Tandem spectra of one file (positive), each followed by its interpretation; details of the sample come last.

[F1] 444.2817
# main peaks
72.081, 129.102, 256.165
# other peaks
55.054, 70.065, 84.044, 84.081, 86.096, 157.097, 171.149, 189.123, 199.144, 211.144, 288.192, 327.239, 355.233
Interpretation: Ion C20H38N5O6+, likely [M+H]+ of C20H37N5O6; structure open. Confidence 0.97. It comes off at 219 s.
Structure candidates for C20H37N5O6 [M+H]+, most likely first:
CC(NC(=O)C(NC(=O)C(NC(=O)C(NC(=O)CN)C(C)C)C(C)C)C(C)C)C(=O)O (in silico) (0.12)
CC(NC(=O)C(NC(=O)C(NC(=O)CN)C(C)C)C(C)C)C(=O)NC(C(=O)O)C(C)C (in silico) (0.03)
other (0.85)

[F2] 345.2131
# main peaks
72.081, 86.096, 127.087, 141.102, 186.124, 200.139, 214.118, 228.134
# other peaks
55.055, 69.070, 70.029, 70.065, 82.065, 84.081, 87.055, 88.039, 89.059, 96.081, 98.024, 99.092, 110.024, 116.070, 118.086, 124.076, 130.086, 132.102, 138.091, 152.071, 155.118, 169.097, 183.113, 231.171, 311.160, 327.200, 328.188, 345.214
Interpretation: Ion C15H29N4O5+, likely [M+H]+ of C15H28N4O5; structure open. Confidence 1.00. It comes off at 220 s.
Structure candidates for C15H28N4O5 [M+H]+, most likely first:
Asn-Val-Ile, CCC(C)C(NC(=O)C(NC(=O)C(N)CC(N)=O)C(C)C)C(=O)O (0.11)
Asn-Val-Leu, CC(C)CC(NC(=O)C(NC(=O)C(N)CC(N)=O)C(C)C)C(=O)O (0.05)
other (0.84)

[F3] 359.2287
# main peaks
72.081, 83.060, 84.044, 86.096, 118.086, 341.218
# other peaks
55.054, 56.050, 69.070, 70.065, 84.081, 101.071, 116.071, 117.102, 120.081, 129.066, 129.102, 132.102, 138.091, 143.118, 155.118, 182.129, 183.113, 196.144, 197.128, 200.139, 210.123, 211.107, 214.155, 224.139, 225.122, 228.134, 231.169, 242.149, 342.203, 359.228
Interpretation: Main product ions: 86.096 C5H12N+, 84.044 C4H6NO+, 72.081 C4H10N+. Ion C16H31N4O5+, likely [M+H]+ of C16H30N4O5; structure open. Confidence 0.95. It comes off at 221 s.
Structure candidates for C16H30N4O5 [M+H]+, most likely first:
Gln-Leu-Val, CC(C)CC(NC(=O)C(N)CCC(N)=O)C(=O)NC(C(=O)O)C(C)C (0.12)
Gln-Ile-Val, CCC(C)C(NC(=O)C(N)CCC(N)=O)C(=O)NC(C(=O)O)C(C)C (0.08)
other (0.80)

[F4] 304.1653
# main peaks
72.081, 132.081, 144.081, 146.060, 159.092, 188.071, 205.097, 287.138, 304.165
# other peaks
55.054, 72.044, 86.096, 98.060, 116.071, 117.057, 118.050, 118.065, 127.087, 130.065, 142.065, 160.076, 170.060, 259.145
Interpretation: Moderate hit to Val-trp, CC(C)C(N)C(=O)NC(Cc1c[nH]c2ccccc12)C(=O)O; C16H21N3O3 as [M+H]+. The formula is firmer than the structure. It comes off at 221 s.

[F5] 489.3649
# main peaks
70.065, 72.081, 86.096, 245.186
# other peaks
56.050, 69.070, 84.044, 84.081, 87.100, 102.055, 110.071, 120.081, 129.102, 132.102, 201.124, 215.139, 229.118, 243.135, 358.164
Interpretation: Ion formula C24H49N4O6+; adduct and structure open. Confidence 0.98. It comes off at 223 s.
Structure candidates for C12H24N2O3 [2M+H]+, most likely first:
H-Leu-Ile-OH, CCC(C)C(NC(=O)C(N)CC(C)C)C(=O)O (0.27)
Leucylleucine, CC(C)CC(N)C(=O)NC(CC(C)C)C(=O)O (0.13)
Isoleucylisoleucine, CCC(C)C(N)C(=O)NC(C(=O)O)C(C)CC (0.11)
H-Ile-Leu-OH, CCC(C)C(N)C(=O)NC(CC(C)C)C(=O)O (0.09)
other (0.40)

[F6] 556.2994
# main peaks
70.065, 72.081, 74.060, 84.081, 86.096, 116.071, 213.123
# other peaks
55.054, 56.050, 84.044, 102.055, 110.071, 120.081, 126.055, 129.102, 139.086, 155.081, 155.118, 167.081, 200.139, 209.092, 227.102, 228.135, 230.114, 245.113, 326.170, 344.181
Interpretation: Ion C25H42N5O9+, likely [M+H]+ of C25H41N5O9; structure open. Confidence 0.97. It comes off at 225 s.
Structure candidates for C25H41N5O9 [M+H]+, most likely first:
CC(=O)NC(C(=O)NC(C(=O)NC(C(=O)N1CCCC1C(=O)N1CCCC1C(=O)O)C(C)C)C(C)O)C(C)O (in silico) (0.20)
other (0.80)

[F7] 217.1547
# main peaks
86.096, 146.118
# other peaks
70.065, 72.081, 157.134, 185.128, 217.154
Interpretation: Ion C10H21N2O3+, likely [M+H]+ of C10H20N2O3; structure open. Likely class: Carboxylic acids and derivatives. Confidence 0.99. It comes off at 226 s.

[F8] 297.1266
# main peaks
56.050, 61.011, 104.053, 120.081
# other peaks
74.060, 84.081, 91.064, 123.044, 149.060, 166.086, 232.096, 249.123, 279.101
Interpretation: H-Met-Phe-OH, C14H20N2O3S, [M+H]+, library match (level 2). SMILES CSCCC(N)C(=O)NC(Cc1ccccc1)C(=O)O. It comes off at 227 s.

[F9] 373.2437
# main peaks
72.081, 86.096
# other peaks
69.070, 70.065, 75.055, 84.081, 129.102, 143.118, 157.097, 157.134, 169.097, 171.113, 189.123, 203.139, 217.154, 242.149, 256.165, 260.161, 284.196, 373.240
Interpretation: Main product ions: 143.118 C7H15N2O+, 129.102 C6H13N2O+, 86.096 C5H12N+, 84.081 C5H10N+, 72.081 C4H10N+, 70.065 C4H8N+. Ion C17H33N4O5+, likely [M+H]+ of C17H32N4O5; structure open. Confidence 0.97. It comes off at 227 s.
Structure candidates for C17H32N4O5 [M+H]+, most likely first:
CCC(C)C(NC(=O)C(C)NC(=O)C(N)C(C)C)C(=O)NC(C)C(=O)O (0.10)
CCC(C)C(NC(=O)C(NC(=O)C(C)N)C(C)C)C(=O)NC(C)C(=O)O (0.06)
CCC(C)C(NC(=O)CN)C(=O)NC(CC(C)C)C(=O)NC(C)C(=O)O (0.05)
other (0.79)

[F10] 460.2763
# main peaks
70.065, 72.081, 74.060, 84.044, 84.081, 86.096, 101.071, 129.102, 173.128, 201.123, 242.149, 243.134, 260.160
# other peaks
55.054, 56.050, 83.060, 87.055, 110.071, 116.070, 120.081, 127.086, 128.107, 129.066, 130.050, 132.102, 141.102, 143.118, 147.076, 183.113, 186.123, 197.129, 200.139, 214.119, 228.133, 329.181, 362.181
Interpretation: Fragments: 86.096 C5H12N+, 72.081 C4H10N+. Ion C20H38N5O7+, likely [M+H]+ of C20H37N5O7; structure open. Confidence 0.99. It comes off at 227 s.

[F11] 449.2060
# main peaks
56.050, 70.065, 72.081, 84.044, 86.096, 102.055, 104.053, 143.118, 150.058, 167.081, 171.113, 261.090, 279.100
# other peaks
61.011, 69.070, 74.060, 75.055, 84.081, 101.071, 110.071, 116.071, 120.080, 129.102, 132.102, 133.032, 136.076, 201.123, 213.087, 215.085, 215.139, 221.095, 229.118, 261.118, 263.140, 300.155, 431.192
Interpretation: Fragments: 261.090 C10H17N2O4S+, 171.113 C8H15N2O2+, 143.118 C7H15N2O+, 86.096 C5H12N+, 84.044 C4H6NO+, 70.065 C4H8N+. Ion C18H33N4O7S+, likely [M+H]+ of C18H32N4O7S; structure open. Confidence 0.96. It comes off at 228 s.
Structure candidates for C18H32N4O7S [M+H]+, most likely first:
CCC(C)C(NC(=O)CN)C(=O)NC(CCC(=O)O)C(=O)NC(CCSC)C(=O)O (in silico) (0.14)
other (0.86)

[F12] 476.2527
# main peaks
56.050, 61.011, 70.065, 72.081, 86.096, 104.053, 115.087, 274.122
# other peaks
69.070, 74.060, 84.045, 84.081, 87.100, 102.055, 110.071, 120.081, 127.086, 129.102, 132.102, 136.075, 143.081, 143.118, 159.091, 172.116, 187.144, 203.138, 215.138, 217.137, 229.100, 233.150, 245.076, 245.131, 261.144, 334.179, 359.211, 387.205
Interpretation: Ion C20H38N5O6S+, likely [M+H]+ of C20H37N5O6S; structure open. Confidence 0.94. It comes off at 228 s.

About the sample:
Species: Mus musculus
MS platform: Q Exactive
Sample metadata: extract: 70% methanol; genotype: wild type; material: feces
Data set: BAAT knockout mouse metabolome
